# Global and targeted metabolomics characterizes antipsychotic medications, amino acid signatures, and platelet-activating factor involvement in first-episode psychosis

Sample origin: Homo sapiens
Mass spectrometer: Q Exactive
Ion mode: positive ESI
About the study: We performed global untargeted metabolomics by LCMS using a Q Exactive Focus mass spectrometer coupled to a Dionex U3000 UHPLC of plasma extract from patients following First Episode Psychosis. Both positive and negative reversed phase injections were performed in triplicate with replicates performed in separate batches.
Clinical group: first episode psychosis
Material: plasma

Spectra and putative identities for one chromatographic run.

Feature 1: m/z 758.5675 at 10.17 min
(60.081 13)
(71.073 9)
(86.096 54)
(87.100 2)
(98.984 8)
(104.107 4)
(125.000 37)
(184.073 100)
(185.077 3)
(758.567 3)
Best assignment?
[M+H]+ of PC 34:2, C42H80NO8P (rule-based lipid annotation).
Peaks: 758.567 precursor | 184.073 C5H15NO4P+ | 125.000 C2H6O4P+ | 98.984 H4O4P+ | 86.096 C5H12N+ | 60.081 C3H10N+

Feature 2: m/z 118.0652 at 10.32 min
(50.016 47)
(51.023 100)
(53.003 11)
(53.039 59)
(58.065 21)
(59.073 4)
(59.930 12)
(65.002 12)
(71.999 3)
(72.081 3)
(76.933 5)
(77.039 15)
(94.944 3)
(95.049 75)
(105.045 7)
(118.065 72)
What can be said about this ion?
Composition C8H8N+; not identified further.
Peaks: 118.065 precursor | 77.039 C6H5+ loss of C2H3N | 53.039 C4H5+ loss of C4H3N | 51.023 C4H3+ loss of C4H5N | 50.016 C4H2+•

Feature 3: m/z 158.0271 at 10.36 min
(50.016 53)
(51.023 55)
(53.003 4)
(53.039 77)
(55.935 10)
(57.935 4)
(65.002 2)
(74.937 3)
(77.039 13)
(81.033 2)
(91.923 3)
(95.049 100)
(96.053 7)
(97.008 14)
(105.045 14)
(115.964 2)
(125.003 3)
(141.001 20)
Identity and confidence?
[M+H]+ of C6H7NO2S. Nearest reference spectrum Benzenesulfonamide, NS(=O)(=O)c1ccccc1; the fit is partial, so an isomer is as likely.
Peaks: 95.049 C6H7O+ loss of HNOS | 81.033 C5H5O+ loss of CH3NOS | 77.039 C6H5+ loss of H3NO2S | 65.002 C4HO+ loss of C2H7NOS | 53.039 C4H5+ | 51.023 C4H3+ | 50.016 C4H2+•

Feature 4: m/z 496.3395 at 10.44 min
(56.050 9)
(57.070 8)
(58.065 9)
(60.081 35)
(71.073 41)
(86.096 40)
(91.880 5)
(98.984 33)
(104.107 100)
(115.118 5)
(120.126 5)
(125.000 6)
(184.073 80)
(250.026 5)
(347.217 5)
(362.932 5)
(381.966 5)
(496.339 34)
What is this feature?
Fragments are those of a lysophosphatidylcholine. Mass fits LPC 16:0, C24H50NO7P, as [M+H]+. Branching and the place of the chain on the backbone are not determined.
Peaks: 496.339 precursor | 184.073 C5H15NO4P+ | 125.000 C2H6O4P+ | 104.107 C5H14NO+ | 98.984 H4O4P+ | 86.096 C5H12N+ | 60.081 C3H10N+ | 58.065 C3H8N+ | 57.070 C4H9+ | 56.050 C3H6N+

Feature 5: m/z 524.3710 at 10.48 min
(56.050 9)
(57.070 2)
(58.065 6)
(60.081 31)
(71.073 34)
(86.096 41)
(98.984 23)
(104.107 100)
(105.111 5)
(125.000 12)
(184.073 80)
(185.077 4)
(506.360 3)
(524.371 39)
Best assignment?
Fragments are those of a lysophosphatidylcholine. Mass fits LPC 18:0, C26H54NO7P, as [M+H]+.
Peaks: 524.371 precursor | 184.073 C5H15NO4P+ | 125.000 C2H6O4P+ | 104.107 C5H14NO+ | 98.984 H4O4P+ | 86.096 C5H12N+ | 60.081 C3H10N+ | 58.065 C3H8N+ | 56.050 C3H6N+

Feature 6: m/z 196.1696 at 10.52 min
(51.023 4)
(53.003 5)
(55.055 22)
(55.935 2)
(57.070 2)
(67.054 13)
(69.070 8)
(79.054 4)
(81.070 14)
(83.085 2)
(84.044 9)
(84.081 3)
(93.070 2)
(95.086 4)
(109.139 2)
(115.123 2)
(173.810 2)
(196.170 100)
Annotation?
Ion C12H22NO+, likely [M+H]+ of C12H21NO; structure open.
Candidates for C12H21NO [M+H]+, with the chance of each: 16% 5-[(E)-oct-1-enyl]pyrrolidin-2-one, CCCCCCC=CC1CCC(=O)N1 | 84% other
Peaks: 196.170 precursor | 95.086 C7H11+ | 93.070 C7H9+ | 84.081 C5H10N+ | 84.044 C4H6NO+ | 83.085 C6H11+ | 81.070 C6H9+ | 79.054 C6H7+ | 69.070 C5H9+ | 67.054 C5H7+ | 57.070 C4H9+ | 55.055 C4H7+ | 53.003 C3HO+ | 51.023 C4H3+

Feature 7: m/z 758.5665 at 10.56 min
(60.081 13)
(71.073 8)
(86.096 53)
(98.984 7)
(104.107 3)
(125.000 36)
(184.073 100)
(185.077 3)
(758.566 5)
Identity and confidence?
Fragments are those of a phosphatidylcholine. Mass fits PC 34:2, C42H80NO8P, as [M+H]+.
Peaks: 758.566 precursor | 184.073 C5H15NO4P+ | 125.000 C2H6O4P+ | 98.984 H4O4P+ | 86.096 C5H12N+ | 60.081 C3H10N+

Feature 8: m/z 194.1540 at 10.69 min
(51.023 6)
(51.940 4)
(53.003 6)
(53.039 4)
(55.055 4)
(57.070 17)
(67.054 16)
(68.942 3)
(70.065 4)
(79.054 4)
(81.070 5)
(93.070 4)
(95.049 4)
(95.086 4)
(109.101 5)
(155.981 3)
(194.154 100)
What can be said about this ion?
Tentative composition C12H20NO+.
Peaks: 194.154 precursor | 109.101 C8H13+ loss of C4H7NO | 95.086 C7H11+ loss of C5H9NO | 95.049 C6H7O+ loss of C6H13N | 93.070 C7H9+ | 81.070 C6H9+ | 79.054 C6H7+ | 70.065 C4H8N+ | 67.054 C5H7+ | 57.070 C4H9+ | 55.055 C4H7+ | 53.039 C4H5+ | 53.003 C3HO+ | 51.023 C4H3+

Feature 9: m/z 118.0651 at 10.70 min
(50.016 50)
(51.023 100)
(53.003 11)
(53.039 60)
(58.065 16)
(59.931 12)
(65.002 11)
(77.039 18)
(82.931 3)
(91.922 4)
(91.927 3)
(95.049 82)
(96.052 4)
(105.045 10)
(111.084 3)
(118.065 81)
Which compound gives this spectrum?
Composition C8H8N+; not identified further.
Peaks: 118.065 precursor | 77.039 C6H5+ loss of C2H3N | 53.039 C4H5+ loss of C4H3N | 51.023 C4H3+ loss of C4H5N | 50.016 C4H2+•

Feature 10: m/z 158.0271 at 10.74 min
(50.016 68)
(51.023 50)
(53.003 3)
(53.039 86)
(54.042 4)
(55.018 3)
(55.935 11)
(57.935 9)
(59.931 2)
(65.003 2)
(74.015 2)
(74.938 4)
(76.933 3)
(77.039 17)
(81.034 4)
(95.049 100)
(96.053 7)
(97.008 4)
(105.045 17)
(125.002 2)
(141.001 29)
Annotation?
Level 3: C6H7NO2S | [M+H]+ | Benzenesulfonamide or isomer | O=S(N)(=O)c1ccccc1.
Peaks: 95.049 C6H7O+ loss of HNOS | 81.034 C5H5O+ loss of CH3NOS | 77.039 C6H5+ loss of H3NO2S | 65.003 C4HO+ loss of C2H7NOS | 55.018 C3H3O+ | 53.039 C4H5+ | 51.023 C4H3+ | 50.016 C4H2+•

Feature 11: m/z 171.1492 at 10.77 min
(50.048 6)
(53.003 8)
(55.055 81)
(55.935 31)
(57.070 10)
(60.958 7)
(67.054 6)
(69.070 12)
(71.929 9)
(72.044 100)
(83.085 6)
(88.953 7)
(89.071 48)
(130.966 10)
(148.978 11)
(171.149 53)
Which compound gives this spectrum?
Ion C9H19N2O+, likely [M+H]+ of C9H18N2O; structure open.
Candidates for C9H18N2O [M+H]+, with the chance of each: 30% 3-Cyclohexyl-1,1-dimethylurea, CN(C)C(=O)NC1CCCCC1 | 3% N,N,4,4,6-pentamethyl-5,6-dihydro-1,3-oxazin-2-amine, CC1CC(C)(C)N=C(N(C)C)O1 | 67% other
Peaks: 171.149 precursor | 89.071 C3H9N2O+ loss of C6H10 | 83.085 C6H11+ loss of C3H8N2O | 72.044 C3H6NO+ loss of C6H13N | 69.070 C5H9+ | 67.054 C5H7+ | 57.070 C4H9+ | 55.055 C4H7+ | 53.003 C3HO+

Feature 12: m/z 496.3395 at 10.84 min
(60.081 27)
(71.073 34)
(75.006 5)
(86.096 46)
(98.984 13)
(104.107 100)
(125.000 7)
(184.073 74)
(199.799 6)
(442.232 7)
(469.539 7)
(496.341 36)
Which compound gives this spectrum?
LPC 16:0, C24H50NO7P, [M+H]+; lysophosphatidylcholine by its class-specific fragments.
Peaks: 496.341 precursor | 184.073 C5H15NO4P+ | 125.000 C2H6O4P+ | 104.107 C5H14NO+ | 98.984 H4O4P+ | 86.096 C5H12N+ | 60.081 C3H10N+
